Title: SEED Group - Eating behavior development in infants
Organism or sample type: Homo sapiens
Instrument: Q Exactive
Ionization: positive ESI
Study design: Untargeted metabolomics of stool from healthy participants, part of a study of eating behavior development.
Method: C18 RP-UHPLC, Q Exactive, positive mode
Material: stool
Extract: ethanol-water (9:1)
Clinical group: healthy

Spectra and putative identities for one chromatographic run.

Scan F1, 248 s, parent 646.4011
83.0855 2, 87.0441 3, 89.0597 27 (C4H9O2+), 97.1012 6 (C7H13+), 99.0440 2, 107.0855 2, 125.0960 6 (C8H13O+), 133.0859 14, 177.1122 3, 189.1119 2, 197.1171 3, 215.1279 100 (C11H19O4+), 216.1313 5, 241.1435 2, 259.1536 16 (C13H23O5+), 303.1794 10 (C15H27O6+), 347.2064 4 (C17H31O7+), 391.2329 2
Which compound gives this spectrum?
C29H60NO14+; most likely C29H56O14 as [M+NH4]+. No structure assigned. Confidence 0.99.
Structure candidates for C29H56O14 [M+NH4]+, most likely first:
- O=C(O)CCCCCCCC(=O)OCCOCCOCCOCCOCCOCCOCCOCCOCCOCCO (in silico) 0.16
- not listed 0.84

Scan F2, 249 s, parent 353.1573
67.0538 4 (C5H7+), 81.0691 8 (C6H9+), 84.0799 5, 86.0956 5, 91.0532 7, 93.0699 30 (C7H9+), 95.0854 4 (C7H11+), 105.0698 9 (C8H9+), 107.0856 10 (C8H11+), 109.1011 5 (C8H13+), 133.1011 26, 151.1117 15 (C10H15O+), 211.1323 5 (C12H19O3+), 233.1148 11 (C12H18NaO3+), 293.1355 65 (C14H22NaO5+ loss of C2H4O2), 294.1392 5, 334.2376 4, 353.1570 100 (C16H26NaO7+ precursor)
Annotation?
C16H26NaO7+; most likely C16H26O7 as [M+Na]+. No structure assigned. Confidence 0.93.

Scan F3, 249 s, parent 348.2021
67.0546 4, 71.0494 4, 79.0543 5 (C6H7+), 81.0700 13 (C6H9+), 91.0542 17 (C7H7+), 93.0699 100 (C7H9+), 94.0732 4, 95.0491 3, 97.0648 10 (C6H9O+), 105.0699 15 (C8H9+), 107.0855 10 (C8H11+), 109.1012 7 (C8H13+), 133.1011 64, 134.1045 4, 151.1118 55 (C10H15O+), 211.1329 44 (C12H19O3+), 215.1276 4 (C11H19O4+), 271.1535 10 (C14H23O5+ loss of C2H7NO2)
Annotation?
C16H30NO7+; most likely C16H26O7 as [M+NH4]+. No structure assigned. Confidence 1.00.

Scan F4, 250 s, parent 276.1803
57.0340 6 (C3H5O+), 69.0702 4 (C5H9+), 79.0543 3, 81.0700 36 (C6H9+), 83.0492 3, 83.0856 3, 84.0809 3, 86.0965 3, 87.0441 20 (C4H7O2+), 93.0699 7 (C7H9+), 95.0855 11 (C7H11+), 97.0648 3, 121.1011 27 (C9H13+), 139.1117 100 (C9H15O+), 140.1150 4, 199.1327 29 (C11H19O3+ loss of C2H7NO2), 234.9515 15, 257.9675 3
What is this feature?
C13H26NO5+; most likely C13H22O5 as [M+NH4]+. No structure assigned. Likely class: Carboxylic acids and derivatives. Confidence 0.98.
Structure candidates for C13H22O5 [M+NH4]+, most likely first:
- (6-acetyloxy-3,4,5-trimethyloxan-2-yl)methyl acetate, CC(=O)OCC1OC(OC(C)=O)C(C)C(C)C1C 0.07
- (5-acetyloxy-3,4,6-trimethyloxan-2-yl)methyl acetate, CC(=O)OCC1OC(C)C(OC(C)=O)C(C)C1C 0.03
- not listed 0.90

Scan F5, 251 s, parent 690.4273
73.0286 2, 83.0856 2, 87.0441 4, 89.0597 30 (C4H9O2+), 97.1011 6 (C7H13+), 99.0439 2, 107.0855 2, 125.0960 7 (C8H13O+), 133.0858 16, 177.1120 4, 189.1120 2, 197.1171 3, 215.1279 100 (C11H19O4+), 216.1313 4, 241.1431 3, 259.1537 16 (C13H23O5+), 303.1794 10 (C15H27O6+), 347.2063 4
Annotation?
C31H64NO15+; most likely C31H60O15 as [M+NH4]+. No structure assigned. Confidence 0.98.
Structure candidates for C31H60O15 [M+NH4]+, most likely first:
- O=C(O)CCCCCCCC(=O)OCCOCCOCCOCCOCCOCCOCCOCCOCCOCCOCCO (in silico) 0.20
- not listed 0.80

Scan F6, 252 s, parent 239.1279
59.0496 9 (C3H7O+), 86.0965 1, 89.0597 12 (C4H9O2+), 91.0542 2, 95.0490 2, 105.0335 100 (C7H5O+), 106.0368 2, 133.0859 4, 163.0754 80 (C10H11O2+ loss of C3H8O2), 164.0788 3
Best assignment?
C13H19O4+; most likely C13H18O4 as [M+H]+. No structure assigned. Confidence 0.98.
Structure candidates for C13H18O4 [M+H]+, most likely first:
- 2-[2-(2-methoxyethoxy)ethoxy]-1-phenylethanone, COCCOCCOCC(=O)c1ccccc1 0.14
- 1-(2-hydroxypropoxy)propan-2-yl benzoate, CC(O)COCC(C)OC(=O)c1ccccc1 0.09
- not listed 0.77

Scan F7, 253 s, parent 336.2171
60.0812 7 (C3H10N+), 79.0545 4, 81.0700 5 (C6H9+), 85.0285 100 (C4H5O2+), 86.0964 4, 91.0542 5 (C7H7+), 93.0698 4 (C7H9+), 95.0855 3, 105.0699 7 (C8H9+), 119.0854 5 (C9H11+), 121.1011 4, 123.1167 4, 133.1013 4, 147.1168 23 (C11H15+), 157.0497 5 (C7H9O4+), 175.1118 7 (C12H15O+), 277.1428 10 (C16H21O4+ loss of C3H9N), 336.2165 39 (C19H30NO4+ precursor)
Annotation?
Best ion formula, uncertain: C19H30NO4+. Confidence 0.80.

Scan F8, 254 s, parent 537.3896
73.0286 26 (C3H5O2+), 80.0545 13, 84.0809 87 (C5H10N+), 87.0441 24 (C4H7O2+), 89.0597 100, 102.0676 15, 129.1022 45 (C6H13N2O+), 130.0862 49 (C6H12NO2+), 133.0859 51, 147.1127 36 (C6H15N2O2+), 177.1123 16, 209.1326 12 (C16H17+), 319.2414 13, 337.2521 23, 483.3581 24 (C30H47N2O3+ loss of 3 H2O), 501.3690 19 (C30H49N2O4+ loss of 2 H2O), 519.3790 13 (C30H51N2O5+ loss of H2O), 537.3899 86 (C30H53N2O6+ precursor)
What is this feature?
[M+H]+ of C30H52N2O6: Lys-CA, CC(CCC(=O)NC(CCCCN)C(=O)O)C1CCC2C3C(O)CC4CC(O)CCC4(C)C3CC(O)C12C, or an isomer much like it. Likely class: Steroids and steroid derivatives. Confidence 0.91.
Structure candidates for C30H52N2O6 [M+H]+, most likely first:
- Lys-CA, CC(CCC(=O)NC(CCCCN)C(=O)O)C1CCC2C3C(O)CC4CC(O)CCC4(C)C3CC(O)C12C 0.22
- not listed 0.78

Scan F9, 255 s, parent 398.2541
60.0812 32 (C3H10N+), 79.0544 13 (C6H7+), 81.0700 17 (C6H9+), 84.0809 18 (C5H10N+), 85.0285 100 (C4H5O2+), 86.0965 26 (C5H12N+), 93.0698 13 (C7H9+), 95.0855 13 (C7H11+), 107.0856 17 (C8H11+), 121.0648 27 (C8H9O+), 135.0804 39 (C9H11O+), 140.1070 23 (C8H14NO+), 159.1170 15 (C12H15+), 173.1324 17 (C13H17+), 201.1273 19 (C14H17O+), 219.1384 16 (C14H19O2+), 253.1912 19, 398.2535 97 (C21H36NO6+ precursor)
Best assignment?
[M+H]+ of CAR 14:3;O2, C21H35NO6 (rule-based lipid annotation).

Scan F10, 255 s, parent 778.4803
67.0545 3, 79.0544 3, 81.0336 2, 87.0441 5 (C4H7O2+), 89.0597 40 (C4H9O2+), 97.1012 6 (C7H13+), 99.0440 3, 107.0856 2, 125.0960 7 (C8H13O+), 133.0859 21, 177.1122 4 (C8H17O4+), 197.1170 3, 215.1279 100 (C11H19O4+), 216.1313 4, 241.1435 4, 259.1537 17 (C13H23O5+), 303.1796 10 (C15H27O6+), 347.2066 4
What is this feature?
C35H72NO17+; most likely C35H68O17 as [M+NH4]+. No structure assigned. Confidence 0.98.
Structure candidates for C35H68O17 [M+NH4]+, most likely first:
- O=C(O)CCCCCCCC(=O)OCCOCCOCCOCCOCCOCCOCCOCCOCCOCCOCCOCCOCCO (in silico) 0.22
- not listed 0.78

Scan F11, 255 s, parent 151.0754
67.0545 8 (C5H7+ loss of C4H4O2), 81.0701 2 (C6H9+ loss of C3H2O2), 86.9928 3, 88.0232 4, 89.0597 3, 91.0542 2 (C7H7+ loss of C2H4O2), 93.0699 3 (C7H9+ loss of C2H2O2), 95.0855 19 (C7H11+ loss of C2O2), 100.0243 11, 105.0033 5, 105.0699 6 (C8H9+ loss of CH2O2), 107.0855 11 (C8H11+ loss of CO2), 108.0387 3, 118.0350 4, 123.0804 28 (C8H11O+ loss of CO), 128.0192 21, 146.0298 4, 151.0754 100 (C9H11O2+ precursor)
Annotation?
Composition C9H11O2+; not identified further. Confidence 1.00.

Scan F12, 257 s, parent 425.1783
89.0597 9 (C4H9O2+), 93.0699 10 (C7H9+), 105.0699 8 (C8H9+), 107.0855 7 (C8H11+), 119.0857 7 (C9H11+), 121.0756 10, 121.1012 11 (C9H13+), 145.1012 17 (C11H13+), 163.1118 30 (C11H15O+), 223.1329 16 (C13H19O3+), 283.1534 7 (C15H23O5+), 305.1354 61 (C15H22NaO5+), 352.2352 15, 353.2444 7, 365.1572 91 (C17H26NaO7+ loss of C2H4O2), 366.1604 8, 371.2563 6, 425.1780 100 (C19H30NaO9+ precursor)
Which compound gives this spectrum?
C19H30NaO9+; most likely C19H30O9 as [M+Na]+. No structure assigned. Confidence 0.95.
Structure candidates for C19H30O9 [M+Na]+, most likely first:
- CCC(OC(C)=O)C(C)C1OC(OC(C)=O)(C(=O)OC)CC(OC(C)=O)C1C 0.07
- CC(=O)OCC(OC(C)=O)C(OC(C)=O)C1OC(C)(C)CC(OC(C)=O)C1C 0.05
- CCC(OC(C)=O)C(OC(C)=O)C1OC(C)(C(=O)OC)CC(OC(C)=O)C1C 0.04
- CCC(OC(C)=O)C(OC(C)=O)C1OC(OC(C)=O)(C(=O)OC)CC(C)C1C 0.04
- not listed 0.80

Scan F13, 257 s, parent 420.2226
79.0544 7 (C6H7+), 81.0700 6 (C6H9+), 89.0597 6 (C4H9O2+), 91.0542 7 (C7H7+), 93.0699 16 (C7H9+), 105.0699 17 (C8H9+), 107.0855 9 (C8H11+), 117.0697 9 (C9H9+), 119.0855 12 (C9H11+), 121.0648 10 (C8H9O+), 121.1011 23 (C9H13+), 135.1167 10 (C10H15+), 145.1012 40 (C11H13+), 163.1118 100 (C11H15O+), 181.1222 8 (C11H17O2+), 223.1330 67 (C13H19O3+), 283.1535 96 (C15H23O5+), 284.1568 7
Best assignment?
C19H34NO9+; most likely C19H30O9 as [M+NH4]+. No structure assigned. Confidence 0.99.
Structure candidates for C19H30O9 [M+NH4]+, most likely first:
- CC(=O)OCC(OC(C)=O)C(OC(C)=O)C1OC(C)(C)CC(OC(C)=O)C1C 0.07
- CCC(OC(C)=O)C(C)C1OC(OC(C)=O)(C(=O)OC)CC(OC(C)=O)C1C 0.03
- not listed 0.90

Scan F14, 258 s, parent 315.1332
85.0285 7 (C4H5O2+), 85.0649 10 (C5H9O+), 86.0964 6 (C5H12N+), 93.0699 6 (C7H9+), 135.1169 8 (C10H15+), 136.0757 8 (C8H10NO+), 149.0598 6 (C9H9O2+), 191.0813 7 (C10H11N2O2+), 212.2009 17, 215.1431 7 (C15H19O+ loss of C2N2O3), 223.1480 6, 227.1180 29 (C14H15N2O+ loss of C3H4O3), 255.1127 19 (C15H15N2O2+ loss of C2H4O2), 269.1279 16 (C16H17N2O2+ loss of CH2O2), 287.1384 25 (C16H19N2O3+ loss of CO), 297.1227 14 (C17H17N2O3+ loss of H2O), 297.2202 11, 315.1332 100 (C17H19N2O4+ precursor)
What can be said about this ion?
C17H19N2O4+; most likely C17H18N2O4 as [M+H]+. No structure assigned. Confidence 0.84.
Structure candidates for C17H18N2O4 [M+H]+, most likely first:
- C=CC1=C(C)C(=O)NC1=Cc1[nH]c(C=O)c(CCC(=O)O)c1C 0.07
- C=CC1=C(C)C(=Cc2[nH]c(C=O)c(CCC(=O)O)c2C)NC1=O 0.04
- not listed 0.89

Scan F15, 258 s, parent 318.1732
67.0546 23 (C5H7+), 69.0701 8 (C5H9+), 81.0700 32 (C6H9+), 83.0492 21 (C5H7O+), 86.0965 8 (C5H12N+), 91.0543 14 (C7H7+), 93.0699 20 (C7H9+), 95.0856 9 (C7H11+), 105.0698 17 (C8H9+), 107.0855 28 (C8H11+), 109.1012 53 (C8H13+), 122.0270 66 (C3H8NO2S+), 123.1168 29 (C9H15+), 133.1012 96, 151.1118 100 (C10H15O+), 197.1535 35 (C12H21O2+), 299.2359 10, 318.1732 9 (C15H28NO4S+ precursor)
Which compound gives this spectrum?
C15H28NO4S+; most likely C15H27NO4S as [M+H]+. No structure assigned. Likely class: Carboxylic acids and derivatives. Confidence 0.97.

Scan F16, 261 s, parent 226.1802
55.0547 12 (C4H7+), 67.0546 15 (C5H7+), 69.0702 19 (C5H9+), 81.0700 36 (C6H9+), 83.0856 32 (C6H11+), 86.0965 14, 93.0699 19 (C7H9+), 95.0855 32 (C7H11+), 97.1012 23 (C7H13+), 107.0855 26 (C8H11+), 121.1012 25 (C9H13+), 163.1482 39 (C12H19+ loss of CH5NO2), 173.1325 12, 180.1747 83 (C12H22N+ loss of CH2O2), 181.1585 15 (C12H21O+ loss of CH3NO), 184.9693 29, 198.1852 12, 226.1802 100 (C13H24NO2+ precursor)
Identity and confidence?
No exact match. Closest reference: FA 13:1;O2 ([M+H-H2O]+ 227.1642), shifted by -0.9840 (+HN -O). That gives C13H24NO2+. The scaffold is a hypothesis.

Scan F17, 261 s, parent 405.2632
95.0844 11, 107.0855 10 (C8H11+), 147.1168 10 (C11H15+), 159.1169 16 (C12H15+), 195.1167 17 (C15H15+), 197.1324 13 (C15H17+), 209.1329 11 (C16H17+), 211.1482 11 (C16H19+), 223.1482 10, 243.1378 15 (C16H19O2+), 305.2257 44 (C23H29+), 323.2365 48 (C23H31O+ loss of CH6O4), 333.2210 21 (C24H29O+ loss of H8O4), 351.2320 100 (C24H31O2+ loss of 3 H2O), 352.2352 10, 369.2425 66 (C24H33O3+ loss of 2 H2O), 387.2531 27 (C24H35O4+ loss of H2O), 405.2692 11
Best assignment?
[M+H]+ of 3a-7,12-diketo-cholanic-acid (C24H36O5); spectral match. C1CC(C(C)CCC(=O)O)C2(C)C(=O)CC3C(C(=O)CC4CC(O)CCC43C)C12. Belongs to Lipids and lipid-like molecules / Steroids and steroid derivatives.

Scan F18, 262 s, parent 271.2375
57.0703 6 (C4H9+), 69.0701 1, 72.0446 5 (C3H6NO+), 86.0965 38 (C5H12N+), 109.1014 1, 127.1117 3, 128.1069 46 (C7H14NO+), 129.1103 1, 145.1335 100 (C7H17N2O+), 146.1372 3, 212.2009 7 (C13H26NO+ loss of C2H5NO), 229.2273 6 (C13H29N2O+ loss of C2H2O), 253.2273 1, 271.2376 30 (C15H31N2O2+ precursor)
What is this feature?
C15H31N2O2+; most likely C15H30N2O2 as [M+H]+. No structure assigned. Confidence 0.99.
Structure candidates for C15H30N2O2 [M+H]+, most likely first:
- CCCCCCCC(=O)NCCCCCNC(C)=O (in silico) 0.22
- not listed 0.78

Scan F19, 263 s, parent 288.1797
57.0340 4, 69.0702 7 (C5H9+), 71.0494 4, 79.0544 7 (C6H7+), 81.0700 9 (C6H9+), 86.0964 3, 93.0699 29 (C7H9+), 95.0491 9 (C6H7O+), 95.0856 4, 105.0699 3, 107.0855 15 (C8H11+), 109.1012 11 (C8H13+), 133.1012 10, 151.1118 100 (C10H15O+), 152.1152 5, 211.1330 9 (C12H19O3+ loss of C2H7NO2), 247.1458 3, 256.1506 5
Best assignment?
C14H26NO5+; most likely C14H22O5 as [M+NH4]+. No structure assigned. Confidence 0.94.

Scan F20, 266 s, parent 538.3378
73.0287 17, 84.0445 16 (C4H6NO+), 87.0441 18, 89.0597 59, 102.0549 19 (C4H8NO2+), 130.0499 47 (C5H8NO3+), 130.0862 15, 133.0859 32, 148.0604 100 (C5H10NO4+), 159.1168 12 (C12H15+), 209.1324 30 (C16H17+), 213.1639 16 (C16H21+), 227.1434 20 (C16H19O+), 230.1025 14 (C10H16NO5+), 319.2417 44, 337.2523 69, 484.3057 71 (C29H42NO5+ loss of 3 H2O), 502.3145 12 (C29H44NO6+ loss of 2 H2O)
What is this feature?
[M+H]+ of C29H47NO8. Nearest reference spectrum Glu-CA, CC(CCC(=O)NC(CCC(=O)O)C(=O)O)C1CCC2C3C(O)CC4CC(O)CCC4(C)C3CC(O)C12C; the fit is partial, so an isomer is as likely. Could also be Glu-aMCA (CC(CCC(=O)NC(CCC(=O)O)C(=O)O)C1CCC2C3C(O)C(O)C4CC(O)CCC4(C)C3CCC12C).

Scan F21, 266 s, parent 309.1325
189.0908 27 (C12H13O2+), 195.1014 40 (C11H15O3+), 197.0807 63 (C10H13O4+), 199.0754 47 (C13H11O2+), 203.1064 23 (C13H15O2+), 217.0861 54 (C13H13O3+ loss of C3H8O3), 221.0811 19 (C12H13O4+ loss of C4H8O2), 227.0705 24 (C14H11O3+ loss of C2H10O3), 231.1015 96 (C14H15O3+ loss of C2H6O3), 241.0858 17 (C15H13O3+ loss of CH8O3), 247.0962 22 (C14H15O4+ loss of C2H6O2), 249.1117 20 (C14H17O4+ loss of C2H4O2), 259.0963 85 (C15H15O4+ loss of CH6O2), 263.1275 50 (C15H19O4+ loss of CH2O2), 273.1117 20 (C16H17O4+ loss of 2 H2O), 277.1067 31 (C15H17O5+ loss of CH4O), 291.1222 100 (C16H19O5+ loss of H2O), 309.1315 25 (C16H21O6+ precursor)
Which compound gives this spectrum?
Formula C16H20O6 ([M+H]+), rings plus double bonds: 7. No structure assigned.

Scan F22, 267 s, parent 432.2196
91.0541 3, 105.0698 5 (C8H9+), 117.0698 6 (C9H9+), 119.0855 3, 121.0647 3, 129.0698 4, 131.0855 7 (C10H11+), 133.1011 12, 142.0777 5, 146.0269 4, 147.0803 3, 147.1167 2, 157.1011 5 (C12H13+), 175.1117 36 (C12H15O+), 176.1151 3, 235.1328 100 (C14H19O3+), 236.1361 8, 295.1532 8 (C16H23O5+)
Which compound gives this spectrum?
C20H34NO9+; most likely C20H30O9 as [M+NH4]+. No structure assigned. Likely class: Carboxylic acids and derivatives. Confidence 0.99.

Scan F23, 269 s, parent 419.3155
81.0700 27, 93.0699 26 (C7H9+), 95.0855 63 (C7H11+), 107.0855 27 (C8H11+), 143.0856 31 (C11H11+), 145.1011 58 (C11H13+), 159.1168 34 (C12H15+), 169.1011 44 (C13H13+), 183.1169 30 (C14H15+), 197.1324 26 (C15H17+), 225.1638 30 (C17H21+), 239.1794 46, 251.1792 87, 283.2051 45, 347.2734 57 (C26H35+ loss of H8O4), 365.2838 100 (C26H37O+ loss of 3 H2O), 383.2945 87 (C26H39O2+ loss of 2 H2O), 401.3052 35
What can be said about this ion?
Level 3: related to the [M+H-H2O]+ ion of 5beta-Bufol, CC(CCCC(C)(O)CO)C1CCC2C3C(O)CC4CC(O)CCC4(C)C3CC(O)C12C, with -CH4 (-16.0313 Da). That gives C26H43O4+. The formula is firmer than the structure.

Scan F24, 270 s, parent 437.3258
71.0494 37 (C4H7O+), 81.0700 39 (C6H9+), 91.0542 27 (C7H7+), 93.0699 27 (C7H9+), 95.0855 100 (C7H11+), 107.0855 29 (C8H11+), 109.1012 33 (C8H13+), 113.0961 45 (C7H13O+), 119.0855 48 (C9H11+), 133.1011 29, 159.1168 28 (C12H15+), 213.1639 56 (C16H21+), 231.1743 33 (C16H23O+), 239.1800 27 (C18H23+), 347.2734 36 (C26H35+ loss of H10O5), 365.2840 100 (C26H37O+ loss of H8O4), 383.2945 84 (C26H39O2+ loss of 3 H2O), 401.3050 62 (C26H41O3+ loss of 2 H2O)
Identity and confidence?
C26H45O5+; most likely C26H44O5 as [M+H]+. No structure assigned. Likely class: Steroids and steroid derivatives. Confidence 0.77.

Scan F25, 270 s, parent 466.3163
76.0395 50 (C2H6NO2+), 81.0700 18 (C6H9+), 89.0598 19, 95.0854 16 (C7H11+), 107.0855 16 (C8H11+), 121.1011 15 (C9H13+), 133.1010 14, 158.0812 49 (C7H12NO3+ (piece *C(C)CCC(O)=NCC(=O)O)), 159.1169 19 (C12H15+), 199.1481 16 (C15H19+), 209.1325 27 (C16H17+), 213.1637 24 (C16H21+), 227.1432 20 (C16H19O+), 295.2410 16, 319.2417 42 (C24H31+), 337.2522 88 (C24H33O+), 412.2845 100 (C26H38NO3+ loss of 3 H2O), 430.2958 26 (C26H40NO4+ loss of 2 H2O)
Which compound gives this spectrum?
Putatively glycocholic acid (C26H43NO6, [M+H]+): CC(CCC(O)=NCC(=O)O)C1CCC2C3C(O)CC4CC(O)CCC4(C)C3CC(O)C12C. Belongs to Lipids and lipid-like molecules / Steroids and steroid derivatives.

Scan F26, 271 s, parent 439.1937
81.0700 5 (C6H9+), 91.0542 8 (C7H7+), 93.0698 5 (C7H9+), 105.0698 6 (C8H9+), 107.0854 6 (C8H11+), 117.0698 5 (C9H9+), 119.0855 30 (C9H11+), 123.0804 7 (C8H11O+), 131.0855 6 (C10H11+), 133.1011 6, 135.1167 7 (C10H15+), 159.1169 16 (C12H15+), 177.1274 11 (C12H17O+), 259.1301 5 (C14H20NaO3+), 319.1513 32 (C16H24NaO5+), 379.1729 76 (C18H28NaO7+ loss of C2H4O2), 380.1761 6, 439.1934 100 (C20H32NaO9+ precursor)
Identity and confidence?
C20H32NaO9+; most likely C20H32O9 as [M+Na]+. No structure assigned. Likely class: Carboxylic acids and derivatives. Confidence 0.99.

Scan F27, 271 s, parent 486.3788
67.0546 27 (C5H7+), 73.0287 24 (C3H5O2+), 81.0700 27 (C6H9+), 84.0808 19, 85.0285 23 (C4H5O2+), 87.0441 36 (C4H7O2+), 89.0597 100, 93.0699 17 (C7H9+), 95.0856 24 (C7H11+), 103.0390 23 (C4H7O3+), 107.0855 20 (C8H11+), 109.1012 38 (C8H13+), 121.1012 25 (C9H13+), 133.0859 52, 183.1381 30 (C11H19O2+), 253.1947 20 (C19H25+), 397.3111 25 (C27H41O2+ loss of H11NO4), 415.3209 45 (C27H43O3+ loss of H9NO3)
What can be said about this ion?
C27H52NO6+; most likely C27H48O6 as [M+NH4]+. No structure assigned. Likely class: Steroids and steroid derivatives. Confidence 0.94.

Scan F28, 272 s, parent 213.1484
55.0547 4, 57.0340 3, 67.0545 11 (C5H7+), 69.0702 7 (C5H9+), 71.0494 54 (C4H7O+), 79.0544 4 (C6H7+), 81.0700 9 (C6H9+), 83.0856 9 (C6H11+), 86.0965 2, 93.0699 20 (C7H9+), 95.0855 100 (C7H11+), 96.0888 4, 97.0648 8 (C6H9O+), 107.0855 23 (C8H11+), 109.1012 10 (C8H13+), 111.0804 2, 135.1168 31 (C10H15+ loss of C2H6O3), 153.1274 14 (C10H17O+ loss of C2H4O2)
Identity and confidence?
Composition C12H21O3+; not identified further. Confidence 1.00.

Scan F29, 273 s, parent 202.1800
57.0703 13 (C4H9+), 58.0656 3, 62.0604 13 (C2H8NO+), 71.0858 13 (C5H11+), 72.0446 16 (C3H6NO+), 86.0601 2, 90.0549 2, 156.1747 13 (C10H22N+ loss of CH2O2), 159.0911 1, 174.1852 100 (C10H24NO+ loss of CO), 175.1887 5, 184.1356 1, 184.1696 38 (C11H22NO+ loss of H2O), 185.1729 2, 202.1800 53 (C11H24NO2+ precursor)
Identity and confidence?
C11H24NO2+; most likely C11H23NO2 as [M+H]+. No structure assigned. Likely class: Carboxylic acids and derivatives. Confidence 0.99.
Structure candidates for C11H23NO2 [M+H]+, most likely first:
- CCCCCCCCN(C=O)CCO (in silico) 0.19
- not listed 0.81
